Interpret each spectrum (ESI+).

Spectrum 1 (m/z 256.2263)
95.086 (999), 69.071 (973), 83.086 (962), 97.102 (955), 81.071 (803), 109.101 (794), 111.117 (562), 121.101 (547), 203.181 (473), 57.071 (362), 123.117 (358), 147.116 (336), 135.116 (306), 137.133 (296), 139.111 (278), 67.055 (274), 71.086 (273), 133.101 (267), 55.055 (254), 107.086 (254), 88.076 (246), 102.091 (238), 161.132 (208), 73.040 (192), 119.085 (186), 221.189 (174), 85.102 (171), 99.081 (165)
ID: The ion is C15H30NO2+. Eluted at 18.1 min. Energy setting: 30.
Peaks: 55.055 = C4H7+; 57.071 = C4H9+; 67.055 = C5H7+; 69.071 = C5H9+; 71.086 = C5H11+; 81.071 = C6H9+; 83.086 = C6H11+; 85.102 = C6H13+; 95.086 = C7H11+; 97.102 = C7H13+; 99.081 = C6H11O+; 107.086 = C8H11+; 109.101 = C8H13+; 111.117 = C8H15+; 119.085 = C9H11+; 121.101 = C9H13+; 123.117 = C9H15+; 133.101 = C10H13+; 137.133 = C10H17+; 139.111 = C9H15O+; 203.181 = C15H23+ (loss of 2 H2O + NH3)

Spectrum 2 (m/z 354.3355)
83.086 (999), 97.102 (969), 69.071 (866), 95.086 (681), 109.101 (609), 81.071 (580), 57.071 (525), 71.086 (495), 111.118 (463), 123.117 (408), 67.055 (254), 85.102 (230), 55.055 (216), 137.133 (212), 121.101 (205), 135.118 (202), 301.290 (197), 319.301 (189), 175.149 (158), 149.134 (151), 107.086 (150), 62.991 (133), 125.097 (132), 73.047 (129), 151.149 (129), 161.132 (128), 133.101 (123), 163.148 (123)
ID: The ion is C22H44NO2+. Eluted at 18.2 min. Energy setting: 30.
Peaks: 55.055 = C4H7+; 57.071 = C4H9+; 67.055 = C5H7+; 69.071 = C5H9+; 71.086 = C5H11+; 81.071 = C6H9+; 83.086 = C6H11+; 85.102 = C6H13+; 95.086 = C7H11+; 97.102 = C7H13+; 107.086 = C8H11+; 109.101 = C8H13+; 111.118 = C8H15+; 121.101 = C9H13+; 123.117 = C9H15+; 125.097 = C8H13O+; 133.101 = C10H13+; 135.118 = C10H15+; 137.133 = C10H17+; 149.134 = C11H17+; 151.149 = C11H19+; 163.148 = C12H19+; 175.149 = C13H19+; 301.290 = C22H37+ (loss of 2 H2O + NH3); 319.301 = C22H39O+ (loss of H2O + NH3)

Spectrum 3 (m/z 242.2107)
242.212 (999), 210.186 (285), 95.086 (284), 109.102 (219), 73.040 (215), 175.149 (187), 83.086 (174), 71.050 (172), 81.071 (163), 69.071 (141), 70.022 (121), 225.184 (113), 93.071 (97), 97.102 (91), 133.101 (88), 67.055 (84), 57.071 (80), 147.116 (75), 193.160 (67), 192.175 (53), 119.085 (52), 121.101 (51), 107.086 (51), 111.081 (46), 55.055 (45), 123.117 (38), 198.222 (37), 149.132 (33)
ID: The ion is C14H28NO2+. Eluted at 18.2 min. Energy setting: 30.
Peaks: 55.055 = C4H7+; 57.071 = C4H9+; 67.055 = C5H7+; 69.071 = C5H9+; 71.050 = C4H7O+; 81.071 = C6H9+; 83.086 = C6H11+; 93.071 = C7H9+; 95.086 = C7H11+; 97.102 = C7H13+; 107.086 = C8H11+; 109.102 = C8H13+; 111.081 = C7H11O+; 119.085 = C9H11+; 121.101 = C9H13+; 123.117 = C9H15+; 133.101 = C10H13+; 175.149 = C13H19+ (loss of CH9NO2); 192.175 = C13H22N+ (loss of CH6O2); 193.160 = C13H21O+ (loss of CH7NO); 198.222 = C13H28N+ (loss of CO2); 210.186 = C13H24NO+ (loss of CH4O); 242.212 = precursor

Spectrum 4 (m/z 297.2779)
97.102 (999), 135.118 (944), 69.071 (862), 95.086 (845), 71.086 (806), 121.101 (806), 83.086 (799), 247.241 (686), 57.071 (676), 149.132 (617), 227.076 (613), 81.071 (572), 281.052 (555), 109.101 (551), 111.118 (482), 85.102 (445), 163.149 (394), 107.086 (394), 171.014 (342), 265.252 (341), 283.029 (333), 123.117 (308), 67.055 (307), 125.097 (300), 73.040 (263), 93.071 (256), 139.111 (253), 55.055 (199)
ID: The ion is C19H37O2+. Likely class: Fatty Acyls. Eluted at 18.3 min. Energy setting: 30.
Peaks: 55.055 = C4H7+; 57.071 = C4H9+; 67.055 = C5H7+; 69.071 = C5H9+; 71.086 = C5H11+; 81.071 = C6H9+; 83.086 = C6H11+; 85.102 = C6H13+; 93.071 = C7H9+; 95.086 = C7H11+; 97.102 = C7H13+; 107.086 = C8H11+; 109.101 = C8H13+; 111.118 = C8H15+; 121.101 = C9H13+; 123.117 = C9H15+; 125.097 = C8H13O+; 135.118 = C10H15+; 139.111 = C9H15O+; 163.149 = C12H19+

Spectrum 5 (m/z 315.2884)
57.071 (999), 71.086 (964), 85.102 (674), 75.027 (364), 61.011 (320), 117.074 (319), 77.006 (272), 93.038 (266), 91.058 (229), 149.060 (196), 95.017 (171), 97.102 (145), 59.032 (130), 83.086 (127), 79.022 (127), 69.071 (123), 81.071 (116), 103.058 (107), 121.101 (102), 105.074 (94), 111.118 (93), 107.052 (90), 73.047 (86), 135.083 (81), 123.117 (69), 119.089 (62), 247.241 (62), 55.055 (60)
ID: The ion is C19H39O3+. Eluted at 18.4 min. Energy setting: 30.
Peaks: 55.055 = C4H7+; 57.071 = C4H9+; 69.071 = C5H9+; 71.086 = C5H11+; 81.071 = C6H9+; 83.086 = C6H11+; 85.102 = C6H13+; 97.102 = C7H13+; 111.118 = C8H15+; 121.101 = C9H13+; 123.117 = C9H15+

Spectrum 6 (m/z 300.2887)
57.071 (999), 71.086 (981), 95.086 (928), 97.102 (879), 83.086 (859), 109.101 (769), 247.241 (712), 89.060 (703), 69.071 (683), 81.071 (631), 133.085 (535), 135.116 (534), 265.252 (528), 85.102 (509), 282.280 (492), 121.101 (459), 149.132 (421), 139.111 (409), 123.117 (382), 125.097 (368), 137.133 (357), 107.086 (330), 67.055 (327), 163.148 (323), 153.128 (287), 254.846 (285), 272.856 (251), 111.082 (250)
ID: The ion is C18H38NO2+. Eluted at 18.4 min. Energy setting: 30.
Ranked candidates for C18H37NO2 [M+H]+: 6-hydroxyoctadecanamide, CCCCCCCCCCCCC(O)CCCCC(N)=O, p=5%; 7-hydroxyoctadecanamide, CCCCCCCCCCCC(O)CCCCCC(N)=O, p=4%; 3-hydroxyoctadecanamide, CCCCCCCCCCCCCCCC(O)CC(N)=O (in silico), p=4%; 4-hydroxyoctadecanamide, CCCCCCCCCCCCCCC(O)CCC(N)=O, p=3%; something else, p=84%
Peaks: 57.071 = C4H9+; 67.055 = C5H7+; 69.071 = C5H9+; 71.086 = C5H11+; 81.071 = C6H9+; 83.086 = C6H11+; 85.102 = C6H13+; 95.086 = C7H11+; 97.102 = C7H13+; 107.086 = C8H11+; 109.101 = C8H13+; 121.101 = C9H13+; 123.117 = C9H15+; 125.097 = C8H13O+; 137.133 = C10H17+; 139.111 = C9H15O+; 153.128 = C10H17O+; 163.148 = C12H19+; 282.280 = C18H36NO+ (loss of H2O)

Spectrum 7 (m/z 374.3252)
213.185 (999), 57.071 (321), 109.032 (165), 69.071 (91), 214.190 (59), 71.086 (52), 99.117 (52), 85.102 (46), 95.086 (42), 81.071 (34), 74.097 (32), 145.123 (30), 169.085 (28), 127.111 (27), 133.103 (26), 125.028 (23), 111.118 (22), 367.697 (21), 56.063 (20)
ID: C21H44NO4+; most likely C21H40O4 as [M+NH4]+. No structure assigned. Eluted at 18.5 min. Energy setting: 30.
Ranked candidates for C21H40O4 [M+NH4]+: CCCCC(CC)C(=O)OCC(C)(C)COC(=O)C(CC)CCCC, p=24%; 1-(2-ethylhexanoyloxy)pentyl 2-ethylhexanoate, CCCCC(OC(=O)C(CC)CCCC)OC(=O)C(CC)CCCC, p=5%; CCCC(CCC)C(=O)OCC(C)(C)COC(=O)C(CCC)CCC (in silico), p=3%; something else, p=68%
Peaks: 57.071 = C4H9+; 69.071 = C5H9+; 71.086 = C5H11+; 85.102 = C6H13+; 95.086 = C7H11+; 99.117 = C7H15+; 213.185 = C13H25O2+

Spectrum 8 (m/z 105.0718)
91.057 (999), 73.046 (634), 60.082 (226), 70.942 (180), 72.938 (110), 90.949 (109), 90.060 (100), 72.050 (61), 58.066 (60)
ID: Not annotated. Eluted at 19.0 min. Energy setting: 30.

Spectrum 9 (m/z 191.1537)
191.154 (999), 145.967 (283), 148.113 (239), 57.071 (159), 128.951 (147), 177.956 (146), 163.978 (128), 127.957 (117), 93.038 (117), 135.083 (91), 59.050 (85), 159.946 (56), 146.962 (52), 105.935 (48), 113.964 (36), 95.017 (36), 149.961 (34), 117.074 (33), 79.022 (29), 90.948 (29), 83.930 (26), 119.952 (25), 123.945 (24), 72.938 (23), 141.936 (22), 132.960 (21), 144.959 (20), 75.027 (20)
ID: Unassigned. Eluted at 19.5 min. Energy setting: 30.

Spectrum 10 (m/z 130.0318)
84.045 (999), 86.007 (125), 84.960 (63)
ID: The ion is C5H8NOS+. Possibly formed in the source. Eluted at 21.5 min. Energy setting: 30.
Peaks: 84.045 = C4H6NO+ (loss of CH2S); 86.007 = C3H4NS+ (loss of C2H4O)

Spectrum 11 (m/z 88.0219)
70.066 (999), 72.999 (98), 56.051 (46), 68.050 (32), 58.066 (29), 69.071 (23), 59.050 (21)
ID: Unknown. Eluted at 23.0 min. Energy setting: 30.

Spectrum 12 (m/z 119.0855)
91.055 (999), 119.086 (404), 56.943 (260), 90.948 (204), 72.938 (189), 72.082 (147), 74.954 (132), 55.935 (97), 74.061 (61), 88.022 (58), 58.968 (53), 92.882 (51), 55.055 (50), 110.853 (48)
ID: The ion is C9H11+. Possibly formed in the source. Eluted at 25.6 min. Energy setting: 30.
Peaks: 55.055 = C4H7+ (loss of C5H4); 91.055 = C7H7+ (loss of C2H4); 119.086 = precursor

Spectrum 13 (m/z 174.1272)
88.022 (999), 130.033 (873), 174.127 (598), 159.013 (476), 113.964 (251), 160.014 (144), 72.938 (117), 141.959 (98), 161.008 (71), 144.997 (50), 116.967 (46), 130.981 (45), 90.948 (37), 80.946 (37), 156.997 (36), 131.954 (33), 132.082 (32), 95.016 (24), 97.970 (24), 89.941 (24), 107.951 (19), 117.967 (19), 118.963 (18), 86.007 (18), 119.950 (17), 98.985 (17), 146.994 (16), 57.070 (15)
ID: Unknown. Eluted at 26.8 min. Energy setting: 30.

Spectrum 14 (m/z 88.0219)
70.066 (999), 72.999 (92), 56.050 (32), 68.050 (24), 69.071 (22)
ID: Unknown. Eluted at 27.6 min. Energy setting: 30.

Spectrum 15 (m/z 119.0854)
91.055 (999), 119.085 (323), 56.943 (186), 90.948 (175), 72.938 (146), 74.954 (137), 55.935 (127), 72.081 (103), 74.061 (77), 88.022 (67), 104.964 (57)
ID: The ion is C9H11+. Possibly formed in the source. Eluted at 27.6 min. Energy setting: 30.
Peaks: 91.055 = C7H7+ (loss of C2H4); 119.085 = precursor

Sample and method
Organism: Homo sapiens
Instrument: Agilent 6545 QTOF
Sample: extract: 80% methanol; genotype: control (empty vector); strain: MDA-MB-231; material: breast cancer cells; chromatography: Reversed phase; Agilent InfityLab Poroshell 120 SB-C18 (100 x 2.1mm, 2.7um)
Dataset: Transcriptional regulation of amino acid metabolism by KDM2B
